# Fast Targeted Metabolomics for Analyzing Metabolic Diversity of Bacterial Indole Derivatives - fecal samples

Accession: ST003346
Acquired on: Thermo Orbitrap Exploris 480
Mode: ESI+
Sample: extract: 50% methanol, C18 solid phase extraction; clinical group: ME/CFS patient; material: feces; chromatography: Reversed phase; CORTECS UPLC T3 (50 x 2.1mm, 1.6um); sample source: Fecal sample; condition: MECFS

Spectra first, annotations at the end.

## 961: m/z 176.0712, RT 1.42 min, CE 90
strong (>30%): 130.066 [C9H8N+ loss of CH2O2] 91.055 [C7H7+ loss of C3H3NO2] 70.065 68.050 [C4H6N+] 58.065 57.034 [C3H5O+] 56.050 [C3H6N+] 55.054 [C4H7+] 44.050 [C2H6N+] 43.018 [C2H3O+] 42.034 [C2H4N+]
medium (5-30%): 103.054 [C8H7+ loss of C2H3NO2] 72.045 [C3H6NO+] 59.049
## 963: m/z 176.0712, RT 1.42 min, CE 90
strong (>30%): 130.066 [C9H8N+ loss of CH2O2] 103.055 [C8H7+ loss of C2H3NO2] 70.065 67.055 [C5H7+] 57.034 [C3H5O+] 56.050 [C3H6N+] 55.054 [C4H7+] 44.050 [C2H6N+] 42.034 [C2H4N+]
medium (5-30%): 94.066 [C6H8N+ loss of C4H2O2] 79.054 [C6H7+ loss of C4H3NO2] 69.034 [C4H5O+] 68.050 [C4H6N+] 58.065
## 965: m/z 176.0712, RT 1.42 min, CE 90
strong (>30%): 130.066 [C9H8N+ loss of CH2O2] 103.055 [C8H7+ loss of C2H3NO2] 98.060 91.054 [C7H7+ loss of C3H3NO2] 80.050 [C5H6N+ loss of C5H4O2] 70.065 57.034 [C3H5O+] 56.050 [C3H6N+] 55.054 [C4H7+] 44.050 [C2H6N+]
medium (5-30%): 68.050 [C4H6N+] 67.055 [C5H7+] 65.039 [C5H5+] 41.039 [C3H5+]
## 967: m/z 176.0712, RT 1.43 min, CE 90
strong (>30%): 130.066 [C9H8N+ loss of CH2O2] 103.055 [C8H7+ loss of C2H3NO2] 91.054 [C7H7+ loss of C3H3NO2] 84.081 70.065 67.055 [C5H7+] 57.034 [C3H5O+] 56.050 [C3H6N+] 55.054 [C4H7+] 44.050 [C2H6N+]
medium (5-30%): 117.070 [C9H9+ loss of CHNO2] 81.034 [C5H5O+ loss of C5H5NO] 80.050 [C5H6N+ loss of C5H4O2] 79.055 [C6H7+ loss of C4H3NO2]
## 969: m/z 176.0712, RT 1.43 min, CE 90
strong (>30%): 132.081 [C9H10N+ loss of CO2] 130.066 [C9H8N+ loss of CH2O2] 103.055 [C8H7+ loss of C2H3NO2] 95.050 [C6H7O+ loss of C4H3NO] 91.055 [C7H7+ loss of C3H3NO2] 79.055 [C6H7+ loss of C4H3NO2] 70.065 67.054 [C5H7+] 58.065 57.034 [C3H5O+] 56.050 [C3H6N+] 55.054 [C4H7+] 44.050 [C2H6N+] 42.034 [C2H4N+]
## 971: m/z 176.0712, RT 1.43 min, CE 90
strong (>30%): 130.066 [C9H8N+ loss of CH2O2] 106.066 [C7H8N+ loss of C3H2O2] 105.045 95.050 [C6H7O+ loss of C4H3NO] 94.065 [C6H8N+ loss of C4H2O2] 91.055 [C7H7+ loss of C3H3NO2] 79.055 [C6H7+ loss of C4H3NO2] 77.039 [C6H5+ loss of C4H5NO2] 70.065 65.039 [C5H5+] 57.034 [C3H5O+] 56.050 [C3H6N+] 55.054 [C4H7+] 44.050 [C2H6N+]
## 973: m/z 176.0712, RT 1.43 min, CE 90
strong (>30%): 132.081 [C9H10N+ loss of CO2] 130.066 [C9H8N+ loss of CH2O2] 106.065 [C7H8N+ loss of C3H2O2] 95.050 [C6H7O+ loss of C4H3NO] 91.055 [C7H7+ loss of C3H3NO2] 80.050 [C5H6N+ loss of C5H4O2] 79.054 [C6H7+ loss of C4H3NO2] 77.039 [C6H5+ loss of C4H5NO2] 70.065 65.039 [C5H5+] 57.034 [C3H5O+] 56.050 [C3H6N+] 55.054 [C4H7+] 44.050 [C2H6N+]
## 975: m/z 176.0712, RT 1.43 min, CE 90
strong (>30%): 134.061 [C8H8NO+ loss of C2H2O] 130.066 [C9H8N+ loss of CH2O2] 106.066 [C7H8N+ loss of C3H2O2] 105.045 103.054 [C8H7+ loss of C2H3NO2] 95.049 [C6H7O+ loss of C4H3NO] 91.055 [C7H7+ loss of C3H3NO2] 79.055 [C6H7+ loss of C4H3NO2] 77.039 [C6H5+ loss of C4H5NO2] 70.065 57.034 [C3H5O+] 56.050 [C3H6N+] 55.054 [C4H7+] 44.050 [C2H6N+]

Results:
961 (176.0712): Composition C10H10NO2+; not identified further.
963 (176.0712): Composition C10H10NO2+; not identified further.
965 (176.0712): Composition C10H10NO2+; not identified further.
967 (176.0712): Composition C10H10NO2+; not identified further.
969 (176.0712): Composition C10H10NO2+; not identified further.
971 (176.0712): Composition C10H10NO2+; not identified further.
973 (176.0712): Composition C10H10NO2+; not identified further.
975 (176.0712): Composition C10H10NO2+; not identified further.
